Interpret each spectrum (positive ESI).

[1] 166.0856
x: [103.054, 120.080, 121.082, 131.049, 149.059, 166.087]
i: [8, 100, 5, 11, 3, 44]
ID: Composition C9H12NO2+; not identified further. Confidence 1.00. RT 0.5 min.
Annotated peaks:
- 166.087 = precursor
- 131.049 = C9H7O+ (loss of H2O + NH3)
- 120.080 = C8H10N+ (loss of CH2O2)
- 103.054 = C8H7+ (loss of CH5NO2)

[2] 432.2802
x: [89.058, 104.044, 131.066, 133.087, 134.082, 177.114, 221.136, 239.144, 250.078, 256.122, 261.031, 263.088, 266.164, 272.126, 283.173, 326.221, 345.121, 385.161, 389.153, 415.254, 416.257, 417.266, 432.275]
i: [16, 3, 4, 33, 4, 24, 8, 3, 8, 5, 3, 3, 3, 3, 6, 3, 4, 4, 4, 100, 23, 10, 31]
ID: Composition C18H42NO10+; not identified further. Another ion of the same compound would help confirm this. Confidence 0.92. RT 2.4 min.
Annotated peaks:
- 432.275 = precursor
- 415.254 = C18H39O10+ (loss of NH3)
- 177.114 = C11H15NO+•

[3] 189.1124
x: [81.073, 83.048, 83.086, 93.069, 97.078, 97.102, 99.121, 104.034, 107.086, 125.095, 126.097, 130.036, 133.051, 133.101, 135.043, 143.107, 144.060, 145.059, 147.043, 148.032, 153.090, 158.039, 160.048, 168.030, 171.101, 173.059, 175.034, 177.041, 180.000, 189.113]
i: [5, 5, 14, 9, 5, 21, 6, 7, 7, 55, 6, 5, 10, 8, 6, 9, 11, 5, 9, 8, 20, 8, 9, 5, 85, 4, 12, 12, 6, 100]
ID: Ion C9H17O4+, likely [M+H]+ of C9H16O4; structure open. Confidence 0.93. RT 2.9 min.
Annotated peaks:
- 189.113 = precursor
- 171.101 = C9H15O3+ (loss of H2O)
- 153.090 = C9H13O2+ (loss of 2 H2O)
- 125.095 = C8H13O+ (loss of CH2O2 + H2O)
- 97.102 = C7H13+ (loss of C2H4O4)
- 93.069 = C7H9+ (loss of C2H8O4)
- 83.086 = C6H11+
- 83.048 = C5H7O+

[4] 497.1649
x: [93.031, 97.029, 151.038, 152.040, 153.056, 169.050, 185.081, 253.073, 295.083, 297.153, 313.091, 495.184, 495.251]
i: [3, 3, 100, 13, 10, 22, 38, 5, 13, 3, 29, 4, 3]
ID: Ion C23H29O12+, likely [M+H]+ of C23H28O12; structure open. Confidence 0.95. RT 3.2 min.
Annotated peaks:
- 313.091 = C14H17O8+
- 185.081 = C9H13O4+
- 169.050 = C8H9O4+
- 151.038 = C8H7O3+
Chance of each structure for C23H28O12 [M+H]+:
- COc1cc(C(=O)OCC2OC(Oc3cc(OC)c(OC)c(OC)c3)C(O)C(O)C2O)ccc1O 52%
- something else 48%

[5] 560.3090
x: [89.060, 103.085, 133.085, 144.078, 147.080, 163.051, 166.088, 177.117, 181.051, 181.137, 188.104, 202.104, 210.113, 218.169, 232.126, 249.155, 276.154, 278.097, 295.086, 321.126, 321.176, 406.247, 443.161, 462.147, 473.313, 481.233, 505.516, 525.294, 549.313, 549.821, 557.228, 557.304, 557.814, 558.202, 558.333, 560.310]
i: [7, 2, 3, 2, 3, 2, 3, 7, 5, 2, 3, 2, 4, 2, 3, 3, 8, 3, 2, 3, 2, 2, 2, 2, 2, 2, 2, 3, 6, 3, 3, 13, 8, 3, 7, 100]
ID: No confident match or formula. RT 3.4 min.

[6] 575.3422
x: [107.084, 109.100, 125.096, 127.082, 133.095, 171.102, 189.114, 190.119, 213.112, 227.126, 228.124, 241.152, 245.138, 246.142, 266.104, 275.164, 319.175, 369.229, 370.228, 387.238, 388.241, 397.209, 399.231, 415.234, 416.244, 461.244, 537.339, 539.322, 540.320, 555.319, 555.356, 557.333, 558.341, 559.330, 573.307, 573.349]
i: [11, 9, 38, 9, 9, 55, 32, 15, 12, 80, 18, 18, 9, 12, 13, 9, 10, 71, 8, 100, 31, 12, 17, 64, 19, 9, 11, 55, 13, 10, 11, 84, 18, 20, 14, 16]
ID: Ion C29H51O11+, likely [M+H]+ of C29H50O11; structure open. Confidence 0.92. RT 5.0 min.
Annotated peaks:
- 558.341 = C29H50O10+•
- 557.333 = C29H49O10+ (loss of H2O)
- 539.322 = C29H47O9+ (loss of 2 H2O)
- 387.238 = C20H35O7+
- 319.175 = C15H27O7+
- 275.164 = C17H23O3+
- 245.138 = C12H21O5+
- 227.126 = C12H19O4+
- 213.112 = C11H17O4+
- 171.102 = C9H15O3+
- 125.096 = C8H13O+

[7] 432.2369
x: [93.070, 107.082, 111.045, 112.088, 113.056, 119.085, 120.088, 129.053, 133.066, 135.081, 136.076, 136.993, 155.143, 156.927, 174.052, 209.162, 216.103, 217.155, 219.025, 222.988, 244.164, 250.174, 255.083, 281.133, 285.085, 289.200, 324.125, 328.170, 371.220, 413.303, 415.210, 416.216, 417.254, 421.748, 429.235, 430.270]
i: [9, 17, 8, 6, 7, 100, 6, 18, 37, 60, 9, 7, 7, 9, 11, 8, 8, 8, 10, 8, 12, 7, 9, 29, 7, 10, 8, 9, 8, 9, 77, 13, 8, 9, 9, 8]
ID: Composition C24H34NO6+; not identified further. Confidence 0.97. RT 5.0 min.
Annotated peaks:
- 415.210 = C24H31O6+ (loss of NH3)
- 371.220 = C23H31O4+ (loss of CH3NO2)
- 328.170 = C23H22NO+
- 289.200 = C15H29O5+
- 155.143 = C10H19O+
- 136.076 = C8H10NO+
- 135.081 = C9H11O+
- 129.053 = C6H9O3+
- 119.085 = C9H11+
- 93.070 = C7H9+

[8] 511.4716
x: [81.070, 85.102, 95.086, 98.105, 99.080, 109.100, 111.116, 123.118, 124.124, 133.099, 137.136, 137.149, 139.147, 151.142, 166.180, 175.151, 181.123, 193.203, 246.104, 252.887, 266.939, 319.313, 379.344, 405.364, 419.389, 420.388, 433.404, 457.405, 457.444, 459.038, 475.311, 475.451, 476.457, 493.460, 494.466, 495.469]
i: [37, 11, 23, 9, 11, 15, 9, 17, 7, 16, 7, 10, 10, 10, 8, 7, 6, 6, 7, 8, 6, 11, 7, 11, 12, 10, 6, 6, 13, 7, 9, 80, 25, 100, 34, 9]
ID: Composition C32H63O4+; not identified further. Confidence 0.98. RT 9.3 min.
Annotated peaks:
- 493.460 = C32H61O3+ (loss of H2O)
- 475.451 = C32H59O2+ (loss of 2 H2O)
- 433.404 = C29H53O2+ (loss of C3H10O2)
- 181.123 = C11H17O2+
- 139.147 = C10H19+
- 111.116 = C8H15+
- 109.100 = C8H13+
- 99.080 = C6H11O+
- 95.086 = C7H11+
- 81.070 = C6H9+
